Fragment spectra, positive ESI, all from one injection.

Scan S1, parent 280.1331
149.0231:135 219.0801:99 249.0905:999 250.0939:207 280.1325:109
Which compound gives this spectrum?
Composition C18H18NO2+; not identified further. Class: Aporphines. Estimated probability 1.00. Elutes at 12.5 min.
Peaks:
  280.1325 = precursor
  249.0905 = C17H13O2+ (loss of CH5N)
  219.0801 = C16H11O+ (loss of C2H7NO)

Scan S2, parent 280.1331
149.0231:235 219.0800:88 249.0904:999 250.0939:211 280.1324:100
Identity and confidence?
Composition C18H18NO2+; not identified further. Class: Aporphines. Estimated probability 1.00. Elutes at 12.7 min.
Peaks:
  280.1324 = precursor
  249.0904 = C17H13O2+ (loss of CH5N)
  219.0800 = C16H11O+ (loss of C2H7NO)

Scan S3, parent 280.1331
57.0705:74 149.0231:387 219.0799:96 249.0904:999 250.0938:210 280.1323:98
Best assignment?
Composition C18H18NO2+; not identified further. Class: Aporphines. Estimated probability 1.00. Elutes at 12.9 min.
Peaks:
  280.1323 = precursor
  249.0904 = C17H13O2+ (loss of CH5N)
  219.0799 = C16H11O+ (loss of C2H7NO)
  57.0705 = C4H9+

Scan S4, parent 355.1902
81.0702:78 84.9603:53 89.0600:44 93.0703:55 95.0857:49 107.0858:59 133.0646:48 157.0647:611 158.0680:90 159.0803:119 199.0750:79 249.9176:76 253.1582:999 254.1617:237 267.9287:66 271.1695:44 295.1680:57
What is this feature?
C22H27O4+; most likely C22H26O4 as [M+H]+. No structure assigned. Class: Steroids and steroid derivatives. Estimated probability 0.98. Elutes at 12.6 min.
Chance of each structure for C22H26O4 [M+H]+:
  CC(=O)Oc1ccc2c(c1)CCC1C2=CCC2(C)C(OC(C)=O)CCC12: 0.37
  not listed: 0.63
Peaks:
  271.1695 = C18H23O2+ (loss of C4H4O2)
  253.1582 = C18H21O+ (loss of C4H6O3)
  199.0750 = C13H11O2+ (loss of C9H16O2)
  159.0803 = C11H11O+ (loss of C11H16O3)
  157.0647 = C11H9O+ (loss of C11H18O3)
  133.0646 = C9H9O+
  107.0858 = C8H11+
  95.0857 = C7H11+
  93.0703 = C7H9+
  81.0702 = C6H9+

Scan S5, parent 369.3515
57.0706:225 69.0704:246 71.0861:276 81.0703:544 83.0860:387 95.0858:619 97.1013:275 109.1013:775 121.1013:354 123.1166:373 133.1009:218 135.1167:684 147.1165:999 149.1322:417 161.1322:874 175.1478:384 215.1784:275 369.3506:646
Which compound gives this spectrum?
Composition C27H45+; not identified further. Class: Steroids and steroid derivatives. Estimated probability 1.00. Elutes at 12.7 min.
Peaks:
  369.3506 = precursor
  175.1478 = C13H19+ (loss of C14H26)
  161.1322 = C12H17+
  149.1322 = C11H17+
  147.1165 = C11H15+
  135.1167 = C10H15+
  133.1009 = C10H13+
  123.1166 = C9H15+
  121.1013 = C9H13+
  109.1013 = C8H13+
  97.1013 = C7H13+
  95.0858 = C7H11+
  83.0860 = C6H11+
  81.0703 = C6H9+
  71.0861 = C5H11+
  69.0704 = C5H9+
  57.0706 = C4H9+

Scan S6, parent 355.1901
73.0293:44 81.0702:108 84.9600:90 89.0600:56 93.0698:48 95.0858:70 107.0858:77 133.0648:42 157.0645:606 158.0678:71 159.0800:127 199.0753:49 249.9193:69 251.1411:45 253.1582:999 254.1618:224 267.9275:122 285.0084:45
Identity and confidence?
C22H27O4+; most likely C22H26O4 as [M+H]+. No structure assigned. Class: Steroids and steroid derivatives. Estimated probability 0.96. Elutes at 12.7 min.
Chance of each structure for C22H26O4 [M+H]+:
  CC(=O)Oc1ccc2c(c1)CCC1C2=CCC2(C)C(OC(C)=O)CCC12: 0.36
  not listed: 0.64
Peaks:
  253.1582 = C18H21O+ (loss of C4H6O3)
  199.0753 = C13H11O2+ (loss of C9H16O2)
  159.0800 = C11H11O+ (loss of C11H16O3)
  157.0645 = C11H9O+ (loss of C11H18O3)
  133.0648 = C9H9O+
  107.0858 = C8H11+
  95.0858 = C7H11+
  93.0698 = C7H9+
  81.0702 = C6H9+
  73.0293 = C3H5O2+

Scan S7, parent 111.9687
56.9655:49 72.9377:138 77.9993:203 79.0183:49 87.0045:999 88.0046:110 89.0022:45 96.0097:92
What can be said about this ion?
Unassigned. Elutes at 12.7 min.

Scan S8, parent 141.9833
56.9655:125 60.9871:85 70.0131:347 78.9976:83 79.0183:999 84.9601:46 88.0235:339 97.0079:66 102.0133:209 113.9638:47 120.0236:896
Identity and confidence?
Unknown. Elutes at 12.8 min.

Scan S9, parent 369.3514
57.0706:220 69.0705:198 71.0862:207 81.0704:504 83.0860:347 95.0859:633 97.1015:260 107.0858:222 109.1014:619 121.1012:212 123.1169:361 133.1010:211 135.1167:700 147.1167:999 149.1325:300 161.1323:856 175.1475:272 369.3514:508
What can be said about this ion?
Composition C27H45+; not identified further. Class: Steroids and steroid derivatives. Estimated probability 1.00. Elutes at 12.5 min.
Peaks:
  369.3514 = precursor
  175.1475 = C13H19+ (loss of C14H26)
  161.1323 = C12H17+
  149.1325 = C11H17+
  147.1167 = C11H15+
  135.1167 = C10H15+
  133.1010 = C10H13+
  123.1169 = C9H15+
  121.1012 = C9H13+
  109.1014 = C8H13+
  107.0858 = C8H11+
  97.1015 = C7H13+
  95.0859 = C7H11+
  83.0860 = C6H11+
  81.0704 = C6H9+
  71.0862 = C5H11+
  69.0705 = C5H9+
  57.0706 = C4H9+

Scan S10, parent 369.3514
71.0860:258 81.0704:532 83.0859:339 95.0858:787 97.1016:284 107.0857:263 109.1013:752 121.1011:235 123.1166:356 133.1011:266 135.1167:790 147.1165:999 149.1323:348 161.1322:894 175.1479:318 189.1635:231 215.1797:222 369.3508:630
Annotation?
Composition C27H45+; not identified further. Class: Steroids and steroid derivatives. Estimated probability 1.00. Elutes at 12.9 min.
Peaks:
  369.3508 = precursor
  215.1797 = C16H23+ (loss of C11H22)
  189.1635 = C14H21+ (loss of C13H24)
  175.1479 = C13H19+ (loss of C14H26)
  161.1322 = C12H17+
  149.1323 = C11H17+
  147.1165 = C11H15+
  135.1167 = C10H15+
  133.1011 = C10H13+
  123.1166 = C9H15+
  121.1011 = C9H13+
  109.1013 = C8H13+
  107.0857 = C8H11+
  97.1016 = C7H13+
  95.0858 = C7H11+
  83.0859 = C6H11+
  81.0704 = C6H9+
  71.0860 = C5H11+

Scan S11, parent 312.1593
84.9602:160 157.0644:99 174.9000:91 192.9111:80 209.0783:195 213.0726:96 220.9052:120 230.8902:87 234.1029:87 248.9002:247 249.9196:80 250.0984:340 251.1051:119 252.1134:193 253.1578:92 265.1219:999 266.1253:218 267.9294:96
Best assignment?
Composition C19H22NO3+; not identified further. Estimated probability 0.98. Elutes at 12.5 min.
Peaks:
  265.1219 = C18H17O2+ (loss of CH5NO)
  250.0984 = C17H14O2+•
  157.0644 = C11H9O+ (loss of C8H13NO2)

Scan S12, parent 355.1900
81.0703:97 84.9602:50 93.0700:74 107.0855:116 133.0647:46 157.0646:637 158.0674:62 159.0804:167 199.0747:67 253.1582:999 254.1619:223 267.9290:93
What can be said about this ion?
C22H27O4+; most likely C22H26O4 as [M+H]+. No structure assigned. Class: Steroids and steroid derivatives. Estimated probability 0.97. Elutes at 12.9 min.
Chance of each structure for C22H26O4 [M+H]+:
  CC(=O)Oc1ccc2c(c1)CCC1C2=CCC2(C)C(OC(C)=O)CCC12: 0.36
  not listed: 0.64
Peaks:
  253.1582 = C18H21O+ (loss of C4H6O3)
  199.0747 = C13H11O2+ (loss of C9H16O2)
  159.0804 = C11H11O+ (loss of C11H16O3)
  157.0646 = C11H9O+ (loss of C11H18O3)
  133.0647 = C9H9O+
  107.0855 = C8H11+
  93.0700 = C7H9+
  81.0703 = C6H9+

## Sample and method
Organism: Nelumbo nucifera
Acquired on: Q Exactive
Study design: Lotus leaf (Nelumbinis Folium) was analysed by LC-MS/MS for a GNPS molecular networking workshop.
Method: Q Exactive
Material: leaf
Data set: Workshop molecular network
